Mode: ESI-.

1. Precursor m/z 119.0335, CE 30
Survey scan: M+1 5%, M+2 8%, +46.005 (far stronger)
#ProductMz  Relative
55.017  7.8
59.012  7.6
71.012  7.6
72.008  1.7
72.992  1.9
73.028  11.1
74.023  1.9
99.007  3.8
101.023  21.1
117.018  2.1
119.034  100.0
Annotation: Composition C4H7O4-; not identified further. Possibly formed in the source. (p = 0.92). Eluted at 82 s.

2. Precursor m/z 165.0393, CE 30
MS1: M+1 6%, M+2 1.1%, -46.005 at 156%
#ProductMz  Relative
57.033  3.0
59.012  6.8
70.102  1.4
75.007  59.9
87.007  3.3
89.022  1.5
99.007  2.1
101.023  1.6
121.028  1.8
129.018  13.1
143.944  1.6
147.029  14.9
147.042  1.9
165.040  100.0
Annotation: Composition C5H9O6-; not identified further. (p = 1.00). Eluted at 83 s.

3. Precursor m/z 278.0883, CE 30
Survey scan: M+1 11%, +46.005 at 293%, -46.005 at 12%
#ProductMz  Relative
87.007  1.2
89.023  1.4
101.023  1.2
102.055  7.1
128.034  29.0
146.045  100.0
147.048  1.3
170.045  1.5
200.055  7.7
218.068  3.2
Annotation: Composition C10H16NO8-; not identified further. (p = 1.00). Eluted at 83 s.

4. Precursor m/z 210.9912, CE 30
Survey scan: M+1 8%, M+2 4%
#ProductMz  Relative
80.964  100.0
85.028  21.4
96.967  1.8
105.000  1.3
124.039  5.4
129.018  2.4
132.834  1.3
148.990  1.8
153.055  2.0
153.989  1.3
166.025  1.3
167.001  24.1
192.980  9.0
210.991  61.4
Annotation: Ion C5H7O7S-, likely [M-H]- of C5H8O7S; structure open. (p = 0.99). Eluted at 69 s.
Possible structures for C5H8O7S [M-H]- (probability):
2-(sulfomethyl)butanedioic acid, O=C(O)CC(CS(=O)(=O)O)C(=O)O (7%)
3-sulfopentanedioic acid, O=C(O)CC(CC(=O)O)S(=O)(=O)O (6%)
something else (87%)

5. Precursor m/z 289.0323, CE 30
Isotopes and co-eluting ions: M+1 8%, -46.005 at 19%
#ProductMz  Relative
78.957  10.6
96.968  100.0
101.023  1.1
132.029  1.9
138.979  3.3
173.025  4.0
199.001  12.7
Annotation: Composition C7H14O10P-; not identified further. Likely class: Organooxygen compounds. (p = 1.00). Eluted at 75 s.

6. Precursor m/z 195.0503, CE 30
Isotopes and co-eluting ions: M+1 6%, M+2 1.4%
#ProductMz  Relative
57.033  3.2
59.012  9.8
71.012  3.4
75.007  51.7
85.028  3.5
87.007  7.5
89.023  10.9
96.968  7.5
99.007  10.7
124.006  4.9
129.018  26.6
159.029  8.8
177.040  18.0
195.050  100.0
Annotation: [M-H]- of C6H12O7. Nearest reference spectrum Gluconic acid, O=C(O)C(O)C(O)C(O)C(O)CO; the fit is partial, so an isomer is as likely. Eluted at 80 s.

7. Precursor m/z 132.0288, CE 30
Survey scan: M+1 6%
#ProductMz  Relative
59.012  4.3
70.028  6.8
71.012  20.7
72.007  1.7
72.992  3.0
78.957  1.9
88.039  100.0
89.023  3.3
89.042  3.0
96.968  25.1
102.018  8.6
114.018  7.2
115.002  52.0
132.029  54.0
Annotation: Composition C4H6NO4-; not identified further. Likely class: Carboxylic acids and derivatives. (p = 1.00). Eluted at 83 s.

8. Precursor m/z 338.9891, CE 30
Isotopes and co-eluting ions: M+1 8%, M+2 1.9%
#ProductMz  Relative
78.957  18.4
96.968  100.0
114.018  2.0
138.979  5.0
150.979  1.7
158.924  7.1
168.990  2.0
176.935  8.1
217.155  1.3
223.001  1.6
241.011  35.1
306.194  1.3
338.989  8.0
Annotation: Composition C6H13O12P2-; not identified further. Likely class: Organooxygen compounds. (p = 1.00). Eluted at 66 s.

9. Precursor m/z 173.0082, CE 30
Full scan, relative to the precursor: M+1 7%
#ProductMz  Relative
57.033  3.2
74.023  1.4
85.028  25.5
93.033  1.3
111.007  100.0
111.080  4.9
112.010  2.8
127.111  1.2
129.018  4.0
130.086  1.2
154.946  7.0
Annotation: Ion C6H5O6-, likely [M-H]- of C6H6O6; structure open. Likely class: Carboxylic acids and derivatives. (p = 0.95). Eluted at 68 s.
Possible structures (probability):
Aconitic acid, O=C(O)C=C(CC(=O)O)C(=O)O as [M-H]- (30%)
Citric acid, O=C(O)CC(O)(CC(=O)O)C(=O)O as [M-H-H2O]- (6%)
4-hydroxy-2,6-dioxooxane-4-carboxylic acid, O=C1CC(O)(C(=O)O)CC(=O)O1 as [M-H]- (in silico) (4%)
3,4-dihydroxyhexa-2,4-dienedioic acid, O=C(O)C=C(O)C(O)=CC(=O)O as [M-H]- (4%)
5-oxooxolane-2,3-dicarboxylic acid, O=C1CC(C(=O)O)C(C(=O)O)O1 as [M-H]- (4%)
something else (52%)

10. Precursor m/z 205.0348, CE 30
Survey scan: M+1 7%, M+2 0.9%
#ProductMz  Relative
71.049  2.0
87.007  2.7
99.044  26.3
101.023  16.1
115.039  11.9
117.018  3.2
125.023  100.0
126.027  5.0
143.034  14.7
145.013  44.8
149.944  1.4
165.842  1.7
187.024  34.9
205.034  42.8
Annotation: Composition C7H9O7-; not identified further. (p = 1.00). Eluted at 67 s.

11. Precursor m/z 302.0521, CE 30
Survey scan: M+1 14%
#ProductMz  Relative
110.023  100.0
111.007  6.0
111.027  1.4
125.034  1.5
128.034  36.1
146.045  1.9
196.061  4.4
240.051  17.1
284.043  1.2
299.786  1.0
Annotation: Ion C11H12NO9-, likely [M-H]- of C11H13NO9; structure open. (p = 0.98). Eluted at 64 s.
Possible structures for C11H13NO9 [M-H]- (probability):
O=C(O)CCC(C(=O)O)N1C(=O)CC(O)(CC(=O)O)C1=O (12%)
O=C(O)C=C(CC(=O)NC(CCC(=O)O)C(=O)O)C(=O)O (in silico) (11%)
something else (77%)

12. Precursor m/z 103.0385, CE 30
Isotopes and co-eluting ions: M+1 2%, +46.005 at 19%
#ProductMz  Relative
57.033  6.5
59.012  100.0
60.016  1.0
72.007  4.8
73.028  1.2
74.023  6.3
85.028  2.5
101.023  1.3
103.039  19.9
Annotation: Composition C4H7O3-; not identified further. (p = 1.00). Eluted at 79 s.

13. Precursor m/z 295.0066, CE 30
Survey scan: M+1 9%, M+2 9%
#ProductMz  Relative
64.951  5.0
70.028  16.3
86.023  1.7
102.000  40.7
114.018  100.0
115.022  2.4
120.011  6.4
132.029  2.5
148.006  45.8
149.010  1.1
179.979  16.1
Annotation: Ion C8H11N2O6S2-, likely [M-H]- of C8H12N2O6S2; structure open. Likely class: Carboxylic acids and derivatives. (p = 0.98). Eluted at 79 s.
Possible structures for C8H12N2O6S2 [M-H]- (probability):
O=CNC(CSSCC(NC=O)C(=O)O)C(=O)O (48%)
O=CNC(CSSCC(C=O)NC(=O)O)C(=O)O (12%)
NC(CSSCC(C(=O)O)N(C=O)C=O)C(=O)O (6%)
something else (34%)

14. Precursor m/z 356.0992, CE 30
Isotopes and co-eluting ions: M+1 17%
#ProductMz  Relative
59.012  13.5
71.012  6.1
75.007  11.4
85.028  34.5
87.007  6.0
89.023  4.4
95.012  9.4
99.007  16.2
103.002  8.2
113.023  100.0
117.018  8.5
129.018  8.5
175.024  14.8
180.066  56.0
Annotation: Ion C15H18NO9-, likely [M-H]- of C15H19NO9; structure open. (p = 0.97). Eluted at 84 s.
Possible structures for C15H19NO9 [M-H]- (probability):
2-methoxyacetaminophen glucuronide, COc1cc(OC2OC(C(=O)O)C(O)C(O)C2O)ccc1NC(C)=O (7%)
COc1cc(NC(C)=O)ccc1OC1OC(C(=O)O)C(O)C(O)C1O (4%)
something else (89%)

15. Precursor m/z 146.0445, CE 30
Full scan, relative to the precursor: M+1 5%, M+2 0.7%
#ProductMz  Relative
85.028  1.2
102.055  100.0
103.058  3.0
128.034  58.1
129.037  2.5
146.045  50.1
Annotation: Composition C5H8NO4-; not identified further. (p = 1.00). Eluted at 77 s.

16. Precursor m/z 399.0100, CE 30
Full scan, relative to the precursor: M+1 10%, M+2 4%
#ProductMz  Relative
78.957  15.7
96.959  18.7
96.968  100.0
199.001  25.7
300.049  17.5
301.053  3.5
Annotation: Composition C8H17O14P2-; not identified further. (p = 0.98). Eluted at 75 s.

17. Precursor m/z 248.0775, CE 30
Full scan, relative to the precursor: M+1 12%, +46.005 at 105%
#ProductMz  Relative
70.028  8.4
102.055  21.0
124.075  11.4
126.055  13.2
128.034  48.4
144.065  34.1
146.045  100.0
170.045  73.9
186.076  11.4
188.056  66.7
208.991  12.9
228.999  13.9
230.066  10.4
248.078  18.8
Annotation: Composition C9H14NO7-; not identified further. (p = 1.00). Eluted at 81 s.

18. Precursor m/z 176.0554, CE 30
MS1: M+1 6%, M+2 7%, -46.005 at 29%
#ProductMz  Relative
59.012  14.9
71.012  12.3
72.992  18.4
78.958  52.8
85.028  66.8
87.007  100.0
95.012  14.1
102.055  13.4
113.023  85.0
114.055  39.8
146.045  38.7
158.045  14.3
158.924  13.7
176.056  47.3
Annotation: Best ion formula, uncertain: C6H10NO5-. This ion alone may not settle the call. (p = 0.67). Eluted at 82 s.

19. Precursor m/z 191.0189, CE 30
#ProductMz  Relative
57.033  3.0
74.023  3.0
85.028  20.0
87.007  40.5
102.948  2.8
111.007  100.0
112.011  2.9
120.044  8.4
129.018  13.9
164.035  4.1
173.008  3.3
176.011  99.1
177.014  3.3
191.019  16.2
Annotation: Composition C6H7O7-; not identified further. (p = 1.00). Eluted at 63 s.

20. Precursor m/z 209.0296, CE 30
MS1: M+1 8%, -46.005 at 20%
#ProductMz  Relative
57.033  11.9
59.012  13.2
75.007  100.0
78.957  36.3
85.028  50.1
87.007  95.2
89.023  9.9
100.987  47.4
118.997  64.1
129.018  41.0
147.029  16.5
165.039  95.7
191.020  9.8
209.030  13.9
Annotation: Composition C6H9O8-; not identified further. (p = 0.99). Eluted at 72 s.

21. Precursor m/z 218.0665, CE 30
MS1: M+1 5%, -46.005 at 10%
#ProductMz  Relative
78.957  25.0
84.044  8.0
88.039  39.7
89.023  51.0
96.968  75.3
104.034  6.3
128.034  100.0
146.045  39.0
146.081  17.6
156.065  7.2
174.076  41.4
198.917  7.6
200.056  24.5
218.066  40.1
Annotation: Composition C8H12NO6-; not identified further. (p = 0.98). Eluted at 77 s.

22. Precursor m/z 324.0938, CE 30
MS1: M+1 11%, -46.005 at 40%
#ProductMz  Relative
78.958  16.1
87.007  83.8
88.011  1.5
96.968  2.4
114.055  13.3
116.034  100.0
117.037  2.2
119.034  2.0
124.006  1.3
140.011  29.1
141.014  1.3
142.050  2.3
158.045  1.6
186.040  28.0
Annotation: [M-H]- of C11H19NO10. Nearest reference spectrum N-Glycolylneuraminic acid, O=C(CO)NC1C(O)CC(O)(C(=O)O)OC1C(O)C(O)CO; the fit is partial, so an isomer is as likely. Eluted at 81 s.

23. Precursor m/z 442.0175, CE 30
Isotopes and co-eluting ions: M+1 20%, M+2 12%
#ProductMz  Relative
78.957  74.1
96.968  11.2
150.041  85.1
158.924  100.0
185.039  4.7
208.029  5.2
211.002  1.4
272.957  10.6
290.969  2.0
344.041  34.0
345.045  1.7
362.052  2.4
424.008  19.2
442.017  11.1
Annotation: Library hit: Guanosine diphosphate; C10H15N5O11P2; [M-H]-; Nc1nc(=O)c2ncn(C3OC(COP(=O)(O)OP(=O)(O)O)C(O)C3O)c2[nH]1. Eluted at 76 s.

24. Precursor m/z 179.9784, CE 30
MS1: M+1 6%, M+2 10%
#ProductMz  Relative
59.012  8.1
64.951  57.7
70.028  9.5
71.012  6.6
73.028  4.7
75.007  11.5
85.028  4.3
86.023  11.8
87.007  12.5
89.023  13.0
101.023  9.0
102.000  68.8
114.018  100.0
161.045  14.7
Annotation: Composition C4H6NO3S2-; not identified further. Likely class: Carboxylic acids and derivatives. (p = 0.98). Eluted at 82 s.

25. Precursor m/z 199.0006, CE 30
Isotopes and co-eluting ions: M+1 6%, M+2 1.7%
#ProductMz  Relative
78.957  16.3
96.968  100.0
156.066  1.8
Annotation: Ion C4H8O7P-, likely [M-H]- of C4H9O7P; structure open. (p = 0.97). Eluted at 73 s.
Possible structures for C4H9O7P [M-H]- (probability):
Erythrose 4-phosphate, O=CC(O)C(O)COP(=O)(O)O (17%)
phosphono 2,4-dihydroxybutanoate, O=C(OP(=O)(O)O)C(O)CCO (10%)
something else (73%)

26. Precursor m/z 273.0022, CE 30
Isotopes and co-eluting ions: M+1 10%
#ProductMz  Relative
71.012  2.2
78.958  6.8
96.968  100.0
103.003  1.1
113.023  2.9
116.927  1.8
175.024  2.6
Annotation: Ion C6H10O10P-, likely [M-H]- of C6H11O10P; structure open. (p = 0.98). Eluted at 68 s.
Possible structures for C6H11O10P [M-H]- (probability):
glucuronic acid 1-phosphate, O=C(O)C1OC(OP(=O)(O)O)C(O)C(O)C1O (12%)
6-phospho-2-dehydro-gluconate, O=C(O)C(=O)C(O)C(O)C(O)COP(=O)(O)O (10%)
2,3,4-trihydroxy-6-oxo-5-phosphonooxyhexanoic acid, O=CC(OP(=O)(O)O)C(O)C(O)C(O)C(=O)O (6%)
4,5,6-trihydroxy-2-oxo-3-phosphonooxyhexanoic acid, O=C(O)C(=O)C(OP(=O)(O)O)C(O)C(O)CO (4%)
something else (68%)

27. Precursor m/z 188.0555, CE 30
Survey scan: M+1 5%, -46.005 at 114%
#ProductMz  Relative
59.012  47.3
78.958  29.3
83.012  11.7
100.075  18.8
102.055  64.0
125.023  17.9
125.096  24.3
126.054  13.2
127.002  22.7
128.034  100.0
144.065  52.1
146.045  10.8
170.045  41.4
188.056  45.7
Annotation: C7H11NO5, [M-H]-: N-acetyl-dl-glutamic acid or an isomer (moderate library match). CC(=O)NC(CCC(=O)O)C(=O)O. Eluted at 75 s.

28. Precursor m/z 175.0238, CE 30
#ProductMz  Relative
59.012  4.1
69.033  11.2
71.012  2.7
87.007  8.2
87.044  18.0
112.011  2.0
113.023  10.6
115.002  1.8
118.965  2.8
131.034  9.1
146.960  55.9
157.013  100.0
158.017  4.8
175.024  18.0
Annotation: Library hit: Tricarballylic acid; C6H8O6; [M-H]-; C(C(=O)O)C(CC(=O)O)C(=O)O. Isomers are not excluded. Eluted at 67 s.

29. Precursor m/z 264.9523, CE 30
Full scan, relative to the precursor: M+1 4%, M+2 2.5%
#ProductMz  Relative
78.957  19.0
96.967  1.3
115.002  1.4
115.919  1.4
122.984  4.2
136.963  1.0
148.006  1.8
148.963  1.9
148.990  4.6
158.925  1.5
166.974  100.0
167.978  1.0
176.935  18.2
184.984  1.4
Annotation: Level 2: 2,3-bisphospho-D-glycerate | C3H8O10P2 | [M-H]- | O=C(O)C(COP(=O)(O)O)OP(=O)(O)O. Eluted at 65 s.

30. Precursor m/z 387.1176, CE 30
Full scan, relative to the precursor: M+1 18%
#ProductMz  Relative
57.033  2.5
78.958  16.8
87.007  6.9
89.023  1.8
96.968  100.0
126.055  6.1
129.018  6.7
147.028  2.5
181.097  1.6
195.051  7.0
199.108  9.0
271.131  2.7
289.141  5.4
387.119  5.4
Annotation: Ion C12H24N2O10P-, likely [M-H]- of C12H25N2O10P; structure open. (p = 0.95). Eluted at 82 s.

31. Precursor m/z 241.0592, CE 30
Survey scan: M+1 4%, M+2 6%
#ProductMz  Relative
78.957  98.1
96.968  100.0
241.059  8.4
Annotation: Ion C6H14N2O6P-, likely [M-H]- of C6H15N2O6P; structure open. (p = 0.96). Eluted at 77 s.
Possible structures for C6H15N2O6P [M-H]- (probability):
NCCCNC(COP(=O)(O)O)C(=O)O (in silico) (6%)
5-phosphonooxy-lysine, NCC(CCC(N)C(=O)O)OP(=O)(O)O (5%)
something else (89%)

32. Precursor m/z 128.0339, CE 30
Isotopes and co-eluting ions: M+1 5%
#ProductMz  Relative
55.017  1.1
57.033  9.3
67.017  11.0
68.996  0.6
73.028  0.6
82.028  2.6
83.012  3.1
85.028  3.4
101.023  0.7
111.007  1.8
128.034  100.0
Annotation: Composition C5H6NO3-; not identified further. (p = 1.00). Eluted at 80 s.

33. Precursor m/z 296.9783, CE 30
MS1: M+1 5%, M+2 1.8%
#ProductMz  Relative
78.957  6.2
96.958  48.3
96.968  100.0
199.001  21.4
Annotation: Composition C4H11O11P2-; not identified further. (p = 0.98). Eluted at 76 s.

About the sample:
Organism: Mus musculus
Mass spectrometer: Thermo Q Exactive Orbitrap
Sample metadata: material: kidney; method: negative mode; strain: C57BL/6; treatment: unilateral ischemia-reperfusion (UIR); time: day 21 after surgery
Title: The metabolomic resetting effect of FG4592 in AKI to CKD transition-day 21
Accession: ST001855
